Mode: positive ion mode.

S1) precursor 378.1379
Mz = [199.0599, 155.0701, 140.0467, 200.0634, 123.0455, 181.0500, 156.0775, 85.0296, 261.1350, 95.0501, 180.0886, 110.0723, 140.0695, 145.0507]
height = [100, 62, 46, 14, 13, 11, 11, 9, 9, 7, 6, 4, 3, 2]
ann = ["C9H11O5+ (loss of C6H13NO5)", "C8H11O3+", "C7H8O3+•", "", "", "C9H9O4+ (loss of C6H15NO6)", "", "", "", "C6H7O+", "", "", "", ""]
What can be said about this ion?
[M+NH4]+ of C15H20O10: Glucosyringic acid, COc1cc(C(=O)O)cc(OC)c1OC1OC(CO)C(O)C(O)C1O, or an isomer much like it. Confidence 0.94. Elutes at 0.8 min.
Structure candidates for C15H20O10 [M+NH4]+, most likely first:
  Glucosyringic acid, COc1cc(C(=O)O)cc(OC)c1OC1OC(CO)C(O)C(O)C1O (0.40)
  Benzoic acid + 1O, 2MeO, O-Hex, COc1cc(C(=O)OC2OC(CO)C(O)C(O)C2O)cc(OC)c1O (0.12)
  none of these (0.48)

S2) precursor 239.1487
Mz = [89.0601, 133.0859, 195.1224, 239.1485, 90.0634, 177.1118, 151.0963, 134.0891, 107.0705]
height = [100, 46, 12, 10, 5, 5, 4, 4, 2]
ann = ["C4H9O2+ (loss of C6H14O4)", "", "C8H19O5+ (loss of C2H4O)", "C10H23O6+ precursor", "", "C8H17O4+ (loss of C2H6O2)", "C6H15O4+ (loss of C4H8O2)", "", ""]
Identity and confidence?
The ion is C10H23O6+. May be an in-source fragment. Confidence 1.00. Elutes at 0.8 min.

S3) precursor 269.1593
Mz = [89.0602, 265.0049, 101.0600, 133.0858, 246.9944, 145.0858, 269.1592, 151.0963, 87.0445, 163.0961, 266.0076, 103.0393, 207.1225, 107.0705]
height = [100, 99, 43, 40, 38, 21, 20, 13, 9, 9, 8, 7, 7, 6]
ann = ["C4H9O2+ (loss of C7H16O5)", "", "C5H9O2+ (loss of C6H16O5)", "", "", "C7H13O3+ (loss of C4H12O4)", "C11H25O7+ precursor", "C6H15O4+ (loss of C5H10O3)", "C4H7O2+ (loss of C7H18O5)", "C7H15O4+ (loss of C4H10O3)", "", "C4H7O3+ (loss of C7H18O4)", "C9H19O5+ (loss of C2H6O2)", "C4H11O3+ (loss of C7H14O4)"]
Annotation?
C11H25O7+; most likely C11H24O7 as [M+H]+. No structure assigned. Confidence 0.99. Elutes at 0.9 min.
Structure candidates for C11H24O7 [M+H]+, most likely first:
  OCCOCCOCCOCC(O)COCCO (in silico) (0.07)
  1,3-bis[2-(2-hydroxyethoxy)ethoxy]propan-2-ol, OCCOCCOCC(O)COCCOCCO (0.04)
  none of these (0.89)

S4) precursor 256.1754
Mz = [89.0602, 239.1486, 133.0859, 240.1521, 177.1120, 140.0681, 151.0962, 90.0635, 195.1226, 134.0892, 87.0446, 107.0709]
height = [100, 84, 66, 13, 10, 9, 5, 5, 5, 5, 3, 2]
ann = ["C4H9O2+ (loss of C6H17NO4)", "C10H23O6+ (loss of NH3)", "", "", "C8H17O4+ (loss of C2H9NO2)", "", "C6H15O4+ (loss of C4H11NO2)", "", "C8H19O5+ (loss of C2H7NO)", "", "", ""]
Which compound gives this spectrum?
Best structure, with high confidence: pentaethylene glycol, OCCOCCOCCOCCOCCO (C10H22O6, [M+NH4]+). Class: Organooxygen compounds. Confidence 0.90. Elutes at 0.7 min.
Structure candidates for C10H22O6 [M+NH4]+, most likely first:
  pentaethylene glycol, OCCOCCOCCOCCOCCO (0.90)
  none of these (0.10)

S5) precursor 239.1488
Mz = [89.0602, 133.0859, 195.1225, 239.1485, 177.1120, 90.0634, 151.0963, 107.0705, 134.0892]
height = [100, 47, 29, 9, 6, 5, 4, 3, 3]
ann = ["C4H9O2+ (loss of C6H14O4)", "", "C8H19O5+ (loss of C2H4O)", "C10H23O6+ precursor", "C8H17O4+ (loss of C2H6O2)", "", "C6H15O4+ (loss of C4H8O2)", "", ""]
Identity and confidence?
The ion is C10H23O6+. May be an in-source fragment. Confidence 1.00. Elutes at 0.8 min.

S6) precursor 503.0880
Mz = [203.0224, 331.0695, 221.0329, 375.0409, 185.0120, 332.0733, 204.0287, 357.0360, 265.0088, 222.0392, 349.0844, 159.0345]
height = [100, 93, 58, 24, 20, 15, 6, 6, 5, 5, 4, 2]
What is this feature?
Unknown. Elutes at 0.8 min.

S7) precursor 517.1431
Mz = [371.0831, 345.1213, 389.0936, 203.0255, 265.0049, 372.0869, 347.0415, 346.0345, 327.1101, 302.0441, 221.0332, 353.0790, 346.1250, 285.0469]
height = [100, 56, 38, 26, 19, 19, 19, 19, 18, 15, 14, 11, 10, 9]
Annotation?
Unknown. Elutes at 0.9 min.

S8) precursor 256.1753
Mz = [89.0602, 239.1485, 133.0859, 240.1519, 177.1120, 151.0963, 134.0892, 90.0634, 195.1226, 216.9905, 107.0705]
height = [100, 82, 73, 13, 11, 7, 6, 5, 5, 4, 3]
ann = ["C4H9O2+ (loss of C6H17NO4)", "C10H23O6+ (loss of NH3)", "", "", "C8H17O4+ (loss of C2H9NO2)", "C6H15O4+ (loss of C4H11NO2)", "", "", "C8H19O5+ (loss of C2H7NO)", "", ""]
Which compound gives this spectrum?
Best structure, with high confidence: pentaethylene glycol, OCCOCCOCCOCCOCCO (C10H22O6, [M+NH4]+). Confidence 0.91. Elutes at 0.9 min.
Structure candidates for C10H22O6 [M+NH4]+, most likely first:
  pentaethylene glycol, OCCOCCOCCOCCOCCO (0.91)
  none of these (0.09)

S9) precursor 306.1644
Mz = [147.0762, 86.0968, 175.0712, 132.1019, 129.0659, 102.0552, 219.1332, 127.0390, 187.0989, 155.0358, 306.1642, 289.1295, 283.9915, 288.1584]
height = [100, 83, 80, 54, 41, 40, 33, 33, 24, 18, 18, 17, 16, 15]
ann = ["C5H11N2O3+ (loss of C7H13NO3)", "C5H12N+", "C6H11N2O4+ (loss of C6H13NO2)", "C6H14NO2+ (loss of C6H10N2O4)", "C5H9N2O2+ (loss of C7H15NO4)", "C4H8NO2+", "C9H19N2O4+ (loss of C3H5NO2)", "C6H7O3+ (loss of C6H17N3O3)", "", "", "C12H24N3O6+ precursor", "", "", ""]
Annotation?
C12H24N3O6+; most likely C12H23N3O6 as [M+H]+. No structure assigned. Class: Polypeptides. Confidence 0.96. Elutes at 0.8 min.
Structure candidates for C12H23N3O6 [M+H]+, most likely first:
  Ser-Ser-Leu, CC(C)CC(NC(=O)C(CO)NC(=O)C(N)CO)C(=O)O (0.14)
  Ser-Ser-Ile, CCC(C)C(NC(=O)C(CO)NC(=O)C(N)CO)C(=O)O (0.07)
  none of these (0.79)

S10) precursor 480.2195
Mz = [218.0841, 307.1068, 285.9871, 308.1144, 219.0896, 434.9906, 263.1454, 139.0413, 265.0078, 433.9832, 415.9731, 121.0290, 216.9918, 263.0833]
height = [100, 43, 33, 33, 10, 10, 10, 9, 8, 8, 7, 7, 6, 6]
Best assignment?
No confident match or formula. Elutes at 0.9 min.

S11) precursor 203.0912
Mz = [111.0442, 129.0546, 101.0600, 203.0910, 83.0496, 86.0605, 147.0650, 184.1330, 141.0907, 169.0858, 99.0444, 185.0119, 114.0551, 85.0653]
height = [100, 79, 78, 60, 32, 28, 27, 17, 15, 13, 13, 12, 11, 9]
ann = ["C6H7O2+ (loss of C3H8O3)", "C6H9O3+ (loss of C3H6O2)", "C5H9O2+ (loss of C4H6O3)", "C9H15O5+ precursor", "C5H7O+ (loss of C4H8O4)", "", "C6H11O4+ (loss of C3H4O)", "", "C8H13O2+ (loss of CH2O3)", "", "C5H7O2+ (loss of C4H8O3)", "", "", "C5H9O+ (loss of C4H6O4)"]
Annotation?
The ion is C9H15O5+. Confidence 0.98. Elutes at 0.9 min.

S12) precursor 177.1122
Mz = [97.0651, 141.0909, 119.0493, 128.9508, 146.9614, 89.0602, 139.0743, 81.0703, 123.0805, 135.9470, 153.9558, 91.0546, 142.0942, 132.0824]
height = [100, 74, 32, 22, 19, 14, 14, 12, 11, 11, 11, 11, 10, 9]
ann = ["C6H9O+ (loss of C2H8O3)", "C8H13O2+ (loss of 2 H2O)", "", "", "", "C4H9O2+ (loss of C4H8O2)", "", "C6H9+ (loss of C2H8O4)", "C8H11O+ (loss of 3 H2O)", "", "", "C7H7+ (loss of CH10O4)", "", ""]
What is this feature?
C8H17O4+; most likely C8H16O4 as [M+H]+. No structure assigned. Confidence 0.93. Elutes at 0.8 min.
Structure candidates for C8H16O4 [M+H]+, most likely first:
  CC(O)C1(O)CCC(O)OC1C (in silico) (0.18)
  2,3-Dihydropyrenophorolic acid, CC(O)CCC(O)CCC(=O)O (0.04)
  none of these (0.78)

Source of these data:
Source given for the study: environmental samples
MS platform: Q Exactive
This injection: setting: roommates apartment; material: surface swab; extract: 50% ethanol swab
Dataset: MS Human Habitat Group 4
